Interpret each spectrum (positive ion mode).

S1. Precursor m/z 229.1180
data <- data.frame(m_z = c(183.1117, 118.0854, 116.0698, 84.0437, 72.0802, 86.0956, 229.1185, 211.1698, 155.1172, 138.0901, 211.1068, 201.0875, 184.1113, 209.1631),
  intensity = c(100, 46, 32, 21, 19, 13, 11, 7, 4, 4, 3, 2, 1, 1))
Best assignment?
Pyroglutamylvaline, C10H16N2O4, [M+H]+, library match (level 2). SMILES N(C(=O)C1CCC(=O)N1)C(C(=O)O)C(C)C. Compound class: Organic acids and derivatives / Carboxylic acids and derivatives. Elutes at 2.2 min.
Annotated peaks: m/z 229.1185 precursor; m/z 211.1068 C10H15N2O3+; m/z 183.1117 C9H15N2O2+; m/z 155.1172 C8H15N2O+; m/z 138.0901 C8H12NO+; m/z 118.0854 C5H12NO2+; m/z 116.0698 C5H10NO2+; m/z 86.0956 C5H12N+; m/z 84.0437 C4H6NO+ (*C1CCC(=O)N1); m/z 72.0802 C4H10N+ valine immonium

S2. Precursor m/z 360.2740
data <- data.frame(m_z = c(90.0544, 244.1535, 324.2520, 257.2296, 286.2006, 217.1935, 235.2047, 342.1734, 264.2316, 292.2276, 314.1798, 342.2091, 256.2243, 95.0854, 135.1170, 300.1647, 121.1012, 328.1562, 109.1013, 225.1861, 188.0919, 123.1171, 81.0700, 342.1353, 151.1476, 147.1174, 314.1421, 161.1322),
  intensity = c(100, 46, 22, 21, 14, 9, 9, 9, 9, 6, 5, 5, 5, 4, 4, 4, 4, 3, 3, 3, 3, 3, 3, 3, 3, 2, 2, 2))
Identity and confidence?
Likely formula C19H37NO5 ([M+H]+, ion C19H38NO5+). Likely class: Carboxylic acids and derivatives. Elutes at 6.5 min.
Annotated peaks: m/z 324.2520 C19H34NO3+; m/z 286.2006 C15H28NO4+; m/z 264.2316 C17H30NO+; m/z 244.1535 C12H22NO4+; m/z 235.2047 C16H27O+; m/z 217.1935 C16H25+; m/z 90.0544 C3H8NO2+

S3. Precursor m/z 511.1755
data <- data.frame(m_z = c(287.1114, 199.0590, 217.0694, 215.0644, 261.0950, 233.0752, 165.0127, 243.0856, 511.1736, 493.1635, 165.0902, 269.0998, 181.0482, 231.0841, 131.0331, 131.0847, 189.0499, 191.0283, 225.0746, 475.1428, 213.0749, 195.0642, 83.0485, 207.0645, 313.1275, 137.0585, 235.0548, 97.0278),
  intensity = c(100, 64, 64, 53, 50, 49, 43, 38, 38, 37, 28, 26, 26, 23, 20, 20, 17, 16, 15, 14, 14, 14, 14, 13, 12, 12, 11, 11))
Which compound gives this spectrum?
Formula only (level 4): ion C19H22F3N10O4+; adduct uncertain. Elutes at 1.2 min.
Annotated peaks: m/z 511.1736 precursor; m/z 493.1635 C19H20F3N10O3+; m/z 181.0482 C9H9O4+; m/z 165.0902 C10H13O2+; m/z 137.0585 C8H9O2+; m/z 131.0847 C10H11+; m/z 131.0331 C5H7O4+; m/z 97.0278 C5H5O2+; m/z 83.0485 C5H7O+

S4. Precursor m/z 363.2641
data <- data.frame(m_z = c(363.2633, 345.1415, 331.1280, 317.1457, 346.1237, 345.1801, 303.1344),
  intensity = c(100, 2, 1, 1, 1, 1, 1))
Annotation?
No confident match or formula. Elutes at 3.6 min.

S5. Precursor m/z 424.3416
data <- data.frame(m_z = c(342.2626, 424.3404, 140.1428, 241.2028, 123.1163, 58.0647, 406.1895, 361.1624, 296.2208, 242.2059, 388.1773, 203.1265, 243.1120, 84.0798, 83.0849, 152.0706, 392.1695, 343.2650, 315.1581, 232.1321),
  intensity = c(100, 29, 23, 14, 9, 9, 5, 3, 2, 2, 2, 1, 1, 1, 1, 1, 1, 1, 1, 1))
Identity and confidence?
Ion formula C25H46NO4+; adduct and structure open. Likely class: Fatty Acyls. Elutes at 5.2 min.
Annotated peaks: m/z 424.3404 precursor; m/z 342.2626 C19H36NO4+; m/z 140.1428 C9H18N+; m/z 123.1163 C9H15+; m/z 58.0647 C3H8N+

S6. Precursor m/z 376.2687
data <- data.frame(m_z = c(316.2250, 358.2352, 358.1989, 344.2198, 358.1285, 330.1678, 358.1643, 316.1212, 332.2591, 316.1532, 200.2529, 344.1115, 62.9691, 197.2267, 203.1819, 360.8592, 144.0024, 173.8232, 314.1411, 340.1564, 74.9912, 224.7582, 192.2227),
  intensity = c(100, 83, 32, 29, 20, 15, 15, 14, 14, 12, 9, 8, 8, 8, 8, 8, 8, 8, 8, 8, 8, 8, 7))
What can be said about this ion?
No confident match or formula. Elutes at 5.1 min.

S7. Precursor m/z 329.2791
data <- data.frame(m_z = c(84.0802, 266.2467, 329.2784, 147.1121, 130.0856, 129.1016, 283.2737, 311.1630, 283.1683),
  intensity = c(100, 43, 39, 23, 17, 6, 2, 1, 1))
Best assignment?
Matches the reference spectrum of Lauroyl Lysine. Formula C18H36N2O3, ion [M+H]+, structure CCCCCCCCCCCC(=O)NCCCCC(N)C(=O)O. Chain isomers are possible. Class: Organic acids and derivatives > Carboxylic acids and derivatives. Elutes at 7.4 min.
Annotated peaks: m/z 329.2784 precursor; m/z 266.2467 C17H32NO+; m/z 147.1121 C6H15N2O2+; m/z 130.0856 C6H12NO2+; m/z 129.1016 C6H13N2O+; m/z 84.0802 C5H10N+

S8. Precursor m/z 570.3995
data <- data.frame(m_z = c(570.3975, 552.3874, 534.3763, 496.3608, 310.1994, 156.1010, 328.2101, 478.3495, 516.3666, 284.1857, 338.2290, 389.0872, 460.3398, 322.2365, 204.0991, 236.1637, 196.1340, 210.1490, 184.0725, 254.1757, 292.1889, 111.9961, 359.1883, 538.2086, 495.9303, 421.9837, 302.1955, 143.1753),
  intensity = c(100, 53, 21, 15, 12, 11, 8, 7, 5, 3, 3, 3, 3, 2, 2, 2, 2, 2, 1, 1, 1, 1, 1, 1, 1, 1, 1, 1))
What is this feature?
Likely formula C31H55NO8 ([M+H]+, ion C31H56NO8+). Elutes at 6.7 min.
Annotated peaks: m/z 570.3975 precursor; m/z 552.3874 C31H54NO7+; m/z 534.3763 C31H52NO6+; m/z 516.3666 C31H50NO5+; m/z 496.3608 C28H50NO6+; m/z 478.3495 C28H48NO5+; m/z 460.3398 C28H46NO4+; m/z 328.2101 C17H30NO5+; m/z 322.2365 C19H32NO3+; m/z 310.1994 C17H28NO4+; m/z 156.1010 C8H14NO2+

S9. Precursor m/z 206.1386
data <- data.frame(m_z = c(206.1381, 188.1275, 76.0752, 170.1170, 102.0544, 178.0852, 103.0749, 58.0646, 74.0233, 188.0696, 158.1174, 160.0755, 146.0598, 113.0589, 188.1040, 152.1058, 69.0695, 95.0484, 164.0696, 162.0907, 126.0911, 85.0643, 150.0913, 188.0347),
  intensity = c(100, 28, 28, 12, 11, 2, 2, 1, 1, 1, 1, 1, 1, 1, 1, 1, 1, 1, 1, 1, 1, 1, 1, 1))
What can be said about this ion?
C9H19NO4, seen as [M+H]+. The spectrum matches Dexpanthenol, CC(C)(CO)C(O)C(=O)NCCCO (MSI level 2). Stereochemistry is not determined. Belongs to Lipids and lipid-like molecules / Fatty Acyls. Elutes at 1.5 min.
Annotated peaks: m/z 206.1381 precursor; m/z 188.1275 C9H18NO3+; m/z 170.1170 C9H16NO2+; m/z 152.1058 C9H14NO+; m/z 113.0589 C6H9O2+; m/z 103.0749 C5H11O2+ (*C(O)C(C)(C)CO); m/z 102.0544 C4H8NO2+ (*C(=O)NCCCO); m/z 95.0484 C6H7O+; m/z 85.0643 C5H9O+; m/z 76.0752 C3H10NO+; m/z 74.0233 C2H4NO2+; m/z 69.0695 C5H9+; m/z 58.0646 C3H8N+

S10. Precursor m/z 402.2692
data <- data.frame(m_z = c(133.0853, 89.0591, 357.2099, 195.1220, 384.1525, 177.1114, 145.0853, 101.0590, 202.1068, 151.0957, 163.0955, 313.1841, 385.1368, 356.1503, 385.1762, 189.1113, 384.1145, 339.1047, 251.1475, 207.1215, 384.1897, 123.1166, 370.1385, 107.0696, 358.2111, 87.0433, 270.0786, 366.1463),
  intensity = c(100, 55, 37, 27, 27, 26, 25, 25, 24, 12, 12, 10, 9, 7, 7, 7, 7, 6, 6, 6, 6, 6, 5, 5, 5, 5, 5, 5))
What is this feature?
Ion formula C17H40NO9+; adduct and structure open. Elutes at 2.7 min.
Annotated peaks: m/z 357.2099 C15H33O9+; m/z 313.1841 C13H29O8+; m/z 207.1215 C9H19O5+; m/z 202.1068 C9H16NO4+; m/z 195.1220 C8H19O5+; m/z 189.1113 C9H17O4+; m/z 177.1114 C8H17O4+; m/z 163.0955 C7H15O4+; m/z 151.0957 C6H15O4+; m/z 145.0853 C7H13O3+; m/z 133.0853 C6H13O3+; m/z 123.1166 C9H15+; m/z 107.0696 C4H11O3+; m/z 101.0590 C5H9O2+; m/z 89.0591 C4H9O2+; m/z 87.0433 C4H7O2+

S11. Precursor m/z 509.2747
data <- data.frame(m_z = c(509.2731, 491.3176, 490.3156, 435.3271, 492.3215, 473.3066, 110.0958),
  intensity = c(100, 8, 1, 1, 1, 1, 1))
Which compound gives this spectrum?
Not annotated. Elutes at 5.4 min.

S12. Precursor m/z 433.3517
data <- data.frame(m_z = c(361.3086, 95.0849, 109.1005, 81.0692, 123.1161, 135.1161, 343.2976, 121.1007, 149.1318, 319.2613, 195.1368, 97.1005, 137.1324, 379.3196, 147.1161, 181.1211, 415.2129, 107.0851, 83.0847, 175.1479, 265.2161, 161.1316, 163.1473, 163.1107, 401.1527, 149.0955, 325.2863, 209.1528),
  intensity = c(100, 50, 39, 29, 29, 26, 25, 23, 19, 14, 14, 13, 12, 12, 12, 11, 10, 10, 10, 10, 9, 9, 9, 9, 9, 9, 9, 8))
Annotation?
Likely formula C24H48O6 ([M+H]+, ion C24H49O6+). Likely class: Fatty Acyls. Elutes at 7.2 min.
Annotated peaks: m/z 379.3196 C24H43O3+; m/z 361.3086 C24H41O2+; m/z 343.2976 C24H39O+; m/z 319.2613 C21H35O2+; m/z 209.1528 C13H21O2+; m/z 195.1368 C12H19O2+; m/z 181.1211 C11H17O2+; m/z 175.1479 C13H19+; m/z 163.1473 C12H19+; m/z 163.1107 C11H15O+; m/z 161.1316 C12H17+; m/z 149.1318 C11H17+; m/z 149.0955 C10H13O+; m/z 147.1161 C11H15+; m/z 137.1324 C10H17+; m/z 135.1161 C10H15+; m/z 123.1161 C9H15+; m/z 121.1007 C9H13+; m/z 109.1005 C8H13+; m/z 107.0851 C8H11+; m/z 97.1005 C7H13+; m/z 95.0849 C7H11+; m/z 83.0847 C6H11+; m/z 81.0692 C6H9+

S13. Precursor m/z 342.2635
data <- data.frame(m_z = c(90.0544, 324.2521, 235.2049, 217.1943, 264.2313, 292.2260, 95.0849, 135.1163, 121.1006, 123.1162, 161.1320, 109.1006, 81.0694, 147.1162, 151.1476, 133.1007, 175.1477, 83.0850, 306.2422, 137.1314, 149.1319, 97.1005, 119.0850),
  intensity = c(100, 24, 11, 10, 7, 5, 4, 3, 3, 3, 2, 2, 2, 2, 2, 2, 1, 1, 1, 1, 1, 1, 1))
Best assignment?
Ion formula C19H36NO4+; adduct and structure open. Elutes at 6.5 min.
Annotated peaks: m/z 324.2521 C19H34NO3+; m/z 292.2260 C18H30NO2+; m/z 264.2313 C17H30NO+; m/z 235.2049 C16H27O+; m/z 217.1943 C16H25+; m/z 90.0544 C3H8NO2+

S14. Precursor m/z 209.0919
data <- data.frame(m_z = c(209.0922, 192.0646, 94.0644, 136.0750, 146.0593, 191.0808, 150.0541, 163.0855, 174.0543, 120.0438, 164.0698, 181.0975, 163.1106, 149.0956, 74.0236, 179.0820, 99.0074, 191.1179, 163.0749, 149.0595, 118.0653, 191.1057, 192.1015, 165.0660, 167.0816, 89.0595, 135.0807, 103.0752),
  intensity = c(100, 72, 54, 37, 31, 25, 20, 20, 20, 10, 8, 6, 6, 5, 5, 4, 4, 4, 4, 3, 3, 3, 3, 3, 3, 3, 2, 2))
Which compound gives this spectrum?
Neutral formula C10H12N2O3 ([M+H]+); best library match Kynurenine, SMILES Nc1ccccc1C(=O)CC(N)C(=O)O. Compound class: Organooxygen compounds. Elutes at 1.2 min.
Annotated peaks: m/z 209.0922 precursor; m/z 192.0646 C10H10NO3+; m/z 174.0543 C10H8NO2+; m/z 164.0698 C9H10NO2+; m/z 163.0855 C9H11N2O+; m/z 150.0541 C8H8NO2+; m/z 146.0593 C9H8NO+; m/z 136.0750 C8H10NO+ (*CC(=O)c1ccccc1N); m/z 120.0438 C7H6NO+ (*C(=O)c1ccccc1N); m/z 118.0653 C8H8N+; m/z 99.0074 C4H3O3+; m/z 94.0644 C6H8N+ (*c1ccccc1N); m/z 74.0236 C2H4NO2+

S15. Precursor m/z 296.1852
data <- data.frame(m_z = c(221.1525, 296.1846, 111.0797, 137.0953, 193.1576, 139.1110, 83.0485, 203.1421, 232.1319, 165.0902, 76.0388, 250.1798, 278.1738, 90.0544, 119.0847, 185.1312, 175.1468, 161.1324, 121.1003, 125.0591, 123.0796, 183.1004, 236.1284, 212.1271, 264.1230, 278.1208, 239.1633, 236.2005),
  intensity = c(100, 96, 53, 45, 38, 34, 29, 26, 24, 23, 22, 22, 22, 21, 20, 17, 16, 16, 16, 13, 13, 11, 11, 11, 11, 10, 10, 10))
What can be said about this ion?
Ion formula C16H26NO4+; adduct and structure open. Elutes at 6.3 min.
Annotated peaks: m/z 296.1846 precursor; m/z 278.1738 C16H24NO3+; m/z 250.1798 C15H24NO2+; m/z 239.1633 C14H23O3+; m/z 232.1319 C14H18NO2+; m/z 221.1525 C14H21O2+; m/z 212.1271 C11H18NO3+; m/z 203.1421 C14H19O+; m/z 193.1576 C13H21O+; m/z 185.1312 C14H17+; m/z 183.1004 C10H15O3+; m/z 175.1468 C13H19+; m/z 165.0902 C10H13O2+; m/z 161.1324 C12H17+; m/z 139.1110 C9H15O+; m/z 137.0953 C9H13O+; m/z 125.0591 C7H9O2+; m/z 123.0796 C8H11O+; m/z 121.1003 C9H13+; m/z 119.0847 C9H11+; m/z 111.0797 C7H11O+; m/z 90.0544 C3H8NO2+; m/z 83.0485 C5H7O+; m/z 76.0388 C2H6NO2+

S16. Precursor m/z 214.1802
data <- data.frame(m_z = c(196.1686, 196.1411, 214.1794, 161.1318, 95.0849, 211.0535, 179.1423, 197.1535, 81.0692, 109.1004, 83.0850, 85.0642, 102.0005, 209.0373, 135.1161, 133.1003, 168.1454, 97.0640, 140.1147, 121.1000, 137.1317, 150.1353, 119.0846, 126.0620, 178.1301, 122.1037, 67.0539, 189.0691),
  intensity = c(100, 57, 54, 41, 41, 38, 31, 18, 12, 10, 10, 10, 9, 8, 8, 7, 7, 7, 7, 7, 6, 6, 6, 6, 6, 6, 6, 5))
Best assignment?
Ion formula C12H24NO2+; adduct and structure open. Elutes at 7.5 min.
Candidates for C12H23NO2 [M+H]+, with the chance of each: 12-aminododec-5-enoic acid, NCCCCCCC=CCCCC(=O)O: 0.36; not listed: 0.64
Annotated peaks: m/z 214.1794 precursor; m/z 197.1535 C12H21O2+; m/z 196.1686 C12H22NO+; m/z 179.1423 C12H19O+; m/z 161.1318 C12H17+; m/z 137.1317 C10H17+; m/z 135.1161 C10H15+; m/z 133.1003 C10H13+; m/z 121.1000 C9H13+; m/z 119.0846 C9H11+; m/z 109.1004 C8H13+; m/z 97.0640 C6H9O+; m/z 95.0849 C7H11+; m/z 85.0642 C5H9O+; m/z 83.0850 C6H11+; m/z 81.0692 C6H9+; m/z 67.0539 C5H7+

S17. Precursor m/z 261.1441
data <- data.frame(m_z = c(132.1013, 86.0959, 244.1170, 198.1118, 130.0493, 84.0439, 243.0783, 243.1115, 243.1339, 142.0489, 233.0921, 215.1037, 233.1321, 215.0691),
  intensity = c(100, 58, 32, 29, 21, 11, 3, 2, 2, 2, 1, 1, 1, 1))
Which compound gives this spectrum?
[M+H]+ of gamma-Glutamylleucine (C11H20N2O5); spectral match. CC(C)CC(N=C(O)CCC(N)C(=O)O)C(=O)O Regioisomers cannot be ruled out by MS2. Compound class: Carboxylic acids and derivatives. Elutes at 2.3 min.
Annotated peaks: m/z 244.1170 C11H18NO5+; m/z 198.1118 C10H16NO3+; m/z 142.0489 C6H8NO3+; m/z 132.1013 C6H14NO2+; m/z 130.0493 C5H8NO3+; m/z 86.0959 C5H12N+; m/z 84.0439 C4H6NO+

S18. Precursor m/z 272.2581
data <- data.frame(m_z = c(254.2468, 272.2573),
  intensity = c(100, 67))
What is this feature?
Ion formula C16H34NO2+; adduct and structure open. Another ion of the same compound would help confirm this. Elutes at 7.6 min.
Annotated peaks: m/z 272.2573 precursor; m/z 254.2468 C16H32NO+

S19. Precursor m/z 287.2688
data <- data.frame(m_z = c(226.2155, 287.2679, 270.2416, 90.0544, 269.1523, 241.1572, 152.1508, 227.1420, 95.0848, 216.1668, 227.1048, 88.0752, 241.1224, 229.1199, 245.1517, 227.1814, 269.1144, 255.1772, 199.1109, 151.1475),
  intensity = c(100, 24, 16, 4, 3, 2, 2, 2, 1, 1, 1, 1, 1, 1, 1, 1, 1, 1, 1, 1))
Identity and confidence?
Likely formula C16H34N2O2 ([M+H]+, ion C16H35N2O2+). Elutes at 7.1 min.
Candidates for C16H34N2O2 [M+H]+, with the chance of each: N-[2-(2-hydroxyethylamino)ethyl]dodecanamide, CCCCCCCCCCCC(=O)NCCNCCO: 0.46; not listed: 0.54
Annotated peaks: m/z 287.2679 precursor; m/z 270.2416 C16H32NO2+; m/z 226.2155 C14H28NO+; m/z 90.0544 C3H8NO2+

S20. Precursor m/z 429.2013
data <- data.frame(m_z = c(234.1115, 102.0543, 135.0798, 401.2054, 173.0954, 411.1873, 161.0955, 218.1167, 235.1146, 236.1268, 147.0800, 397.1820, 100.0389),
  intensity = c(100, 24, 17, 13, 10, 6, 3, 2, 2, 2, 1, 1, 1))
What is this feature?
Likely formula C23H28N2O6 ([M+H]+, ion C23H29N2O6+). Elutes at 6.3 min.
Candidates for C23H28N2O6 [M+H]+, with the chance of each: CC(C)(c1ccc(OCC(O)CNC=O)cc1)c1ccc(OCC2CNC(=O)O2)cc1 (in silico): 0.15; not listed: 0.85
Annotated peaks: m/z 401.2054 C22H29N2O5+; m/z 234.1115 C13H16NO3+; m/z 173.0954 C12H13O+; m/z 135.0798 C9H11O+; m/z 102.0543 C4H8NO2+

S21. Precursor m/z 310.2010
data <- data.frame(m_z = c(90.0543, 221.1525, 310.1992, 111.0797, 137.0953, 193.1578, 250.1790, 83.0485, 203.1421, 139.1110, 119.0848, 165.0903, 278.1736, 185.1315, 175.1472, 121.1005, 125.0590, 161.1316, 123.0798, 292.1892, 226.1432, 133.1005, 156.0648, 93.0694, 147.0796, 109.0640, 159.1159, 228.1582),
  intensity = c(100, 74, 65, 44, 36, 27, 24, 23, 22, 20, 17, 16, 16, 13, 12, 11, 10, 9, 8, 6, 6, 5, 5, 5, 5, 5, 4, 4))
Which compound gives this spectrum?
Likely formula C17H27NO4 ([M+H]+, ion C17H28NO4+). Likely class: Carboxylic acids and derivatives. Elutes at 7.2 min.
Annotated peaks: m/z 310.1992 precursor; m/z 292.1892 C17H26NO3+; m/z 278.1736 C16H24NO3+; m/z 250.1790 C15H24NO2+; m/z 226.1432 C12H20NO3+; m/z 221.1525 C14H21O2+; m/z 203.1421 C14H19O+; m/z 193.1578 C13H21O+; m/z 185.1315 C14H17+; m/z 175.1472 C13H19+; m/z 165.0903 C10H13O2+; m/z 161.1316 C12H17+; m/z 159.1159 C12H15+; m/z 156.0648 C7H10NO3+; m/z 147.0796 C10H11O+; m/z 139.1110 C9H15O+; m/z 137.0953 C9H13O+; m/z 133.1005 C10H13+; m/z 125.0590 C7H9O2+; m/z 123.0798 C8H11O+; m/z 121.1005 C9H13+; m/z 119.0848 C9H11+; m/z 111.0797 C7H11O+; m/z 109.0640 C7H9O+; m/z 93.0694 C7H9+; m/z 90.0543 C3H8NO2+; m/z 83.0485 C5H7O+

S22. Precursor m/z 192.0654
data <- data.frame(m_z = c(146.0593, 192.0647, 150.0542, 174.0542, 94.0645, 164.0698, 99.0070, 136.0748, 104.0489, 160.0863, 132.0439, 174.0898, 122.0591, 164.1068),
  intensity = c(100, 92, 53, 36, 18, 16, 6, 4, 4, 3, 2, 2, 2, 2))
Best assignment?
Likely formula C10H9NO3 ([M+H]+, ion C10H10NO3+). Elutes at 1.3 min.
Annotated peaks: m/z 192.0647 precursor; m/z 174.0542 C10H8NO2+; m/z 164.0698 C9H10NO2+; m/z 150.0542 C8H8NO2+; m/z 146.0593 C9H8NO+; m/z 136.0748 C8H10NO+; m/z 99.0070 C4H3O3+; m/z 94.0645 C6H8N+

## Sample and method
Source given for the study: environmental samples
MS platform: LTQ Orbitrap Elite
Material: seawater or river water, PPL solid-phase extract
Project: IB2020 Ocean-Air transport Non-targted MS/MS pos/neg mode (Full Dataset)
